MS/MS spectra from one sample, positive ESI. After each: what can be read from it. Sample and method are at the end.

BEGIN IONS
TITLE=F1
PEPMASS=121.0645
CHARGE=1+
53.0389 5 C4H5+ (loss of C4H4O)
65.0387 5 C5H5+ (loss of C3H4O)
79.0543 5 C6H7+ (loss of C2H2O)
91.0541 26 C7H7+ (loss of CH2O)
93.0698 100 C7H9+ (loss of CO)
95.0491 8 C6H7O+ (loss of C2H2)
105.0445 2
105.0697 2
121.0647 22 C8H9O+ (precursor)
END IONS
Ion formula C8H9O+; adduct and structure open. Class: Benzene and substituted derivatives. Confidence 1.00. Observed at 828 s.

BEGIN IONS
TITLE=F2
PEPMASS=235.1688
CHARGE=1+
81.0698 11 C6H9+
91.0542 5 C7H7+
93.0698 5 C7H9+
95.0855 11 C7H11+
105.0700 7 C8H9+
107.0856 8 C8H11+
109.1012 8 C8H13+
119.0854 9 C9H11+
121.1007 6 C9H13+
123.1165 13 C9H15+
133.1013 11 C10H13+
135.1164 7 C10H15+
137.0966 4 C9H13O+ (loss of C6H10O)
151.0750 4 C9H11O2+ (loss of C6H12)
161.1325 15 C12H17+ (loss of C3H6O2)
165.0909 75 C10H13O2+ (loss of C5H10)
175.1113 6 C12H15O+ (loss of C3H8O)
175.1480 7 C13H19+ (loss of C2H4O2)
179.1058 6 C11H15O2+ (loss of C4H8)
189.1272 11 C13H17O+ (loss of C2H6O)
189.1636 32 C14H21+ (loss of CH2O2)
193.1217 10 C12H17O2+ (loss of C3H6)
193.9302 4
207.1744 10 C14H23O+ (loss of CO)
217.1220 15
217.1589 18 C15H21O+ (loss of H2O)
217.1944 6
235.1688 100 C15H23O2+ (precursor)
END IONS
Ion formula C15H23O2+; adduct and structure open. Confidence 1.00. Observed at 829 s.

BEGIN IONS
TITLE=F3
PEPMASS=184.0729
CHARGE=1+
58.0652 1
60.0810 7 C3H10N+
71.0730 1
83.0851 1
86.0963 26 C5H12N+ (loss of H3PO4)
92.0794 1
98.9841 1
114.0913 1
115.9636 4
118.9672 2
119.9679 2
124.9997 14 C2H6O4P+ (loss of C3H9N)
133.9742 1
141.9831 1
142.9855 1
166.0866 1
184.0730 100 C5H15NO4P+ (precursor)
END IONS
Ion formula C5H15NO4P+; adduct and structure open. Confidence 1.00. Observed at 829 s.

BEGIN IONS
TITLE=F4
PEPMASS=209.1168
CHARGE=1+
57.0701 4 C4H9+
69.0700 1
79.0541 1
81.0698 1
85.0647 2 C5H9O+
107.0852 1
109.0646 1
117.9593 16
121.0280 1
121.1011 1
135.0438 4 C8H7O2+ (loss of C4H10O)
135.9700 6
139.0388 14 C7H7O3+ (loss of C5H10)
149.0958 1
153.0544 25 C8H9O3+ (loss of C4H8)
158.9857 1
160.0061 1
167.9861 1
185.9970 5
191.1057 1 C12H15O2+ (loss of H2O)
191.1423 1
209.1168 100 C12H17O3+ (precursor)
END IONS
Ion formula C12H17O3+; adduct and structure open. Confidence 1.00. Observed at 831 s.

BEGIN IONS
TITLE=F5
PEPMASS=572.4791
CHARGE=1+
57.0700 2
59.0493 4
86.0963 4
92.0823 3
95.0852 2
98.0599 2
104.1069 7 C5H14NO+
131.0701 7
184.0731 31 C5H15NO4P+
280.2629 11 C18H34NO+
316.2394 100
334.2499 34 C17H37NO3P+
572.4787 71 C33H67NO4P+ (precursor)
END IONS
Formula only (level 4): ion C33H67NO4P+; adduct uncertain. Observed at 832 s.

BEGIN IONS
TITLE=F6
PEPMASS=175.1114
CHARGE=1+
61.0401 1
81.0698 2 C6H9+ (loss of C6H6O)
87.9000 1
93.0698 2 C7H9+ (loss of C5H6O)
95.0855 2 C7H11+ (loss of C5H4O)
105.0726 13
119.0491 4 C8H7O+ (loss of C4H8)
119.0855 10 C9H11+ (loss of C3H4O)
120.0843 2
133.1035 17
133.9290 2
142.0775 4 C11H10+•
147.1166 4 C11H15+ (loss of CO)
151.9397 8
157.1008 21 C12H13+ (loss of H2O)
175.1116 100 C12H15O+ (precursor)
END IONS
Ion formula C12H15O+; adduct and structure open. Confidence 1.00. Observed at 833 s.

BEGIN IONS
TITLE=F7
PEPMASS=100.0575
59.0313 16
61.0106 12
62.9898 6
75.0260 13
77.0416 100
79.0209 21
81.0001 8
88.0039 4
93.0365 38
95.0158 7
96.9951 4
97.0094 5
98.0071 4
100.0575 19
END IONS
No confident match or formula. Observed at 834 s.

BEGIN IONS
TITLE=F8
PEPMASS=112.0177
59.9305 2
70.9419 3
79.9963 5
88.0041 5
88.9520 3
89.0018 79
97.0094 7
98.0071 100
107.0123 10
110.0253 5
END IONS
Unknown. Observed at 836 s.

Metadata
Source: Homo sapiens
Material: urine
Treatment: nonsmokers
Method: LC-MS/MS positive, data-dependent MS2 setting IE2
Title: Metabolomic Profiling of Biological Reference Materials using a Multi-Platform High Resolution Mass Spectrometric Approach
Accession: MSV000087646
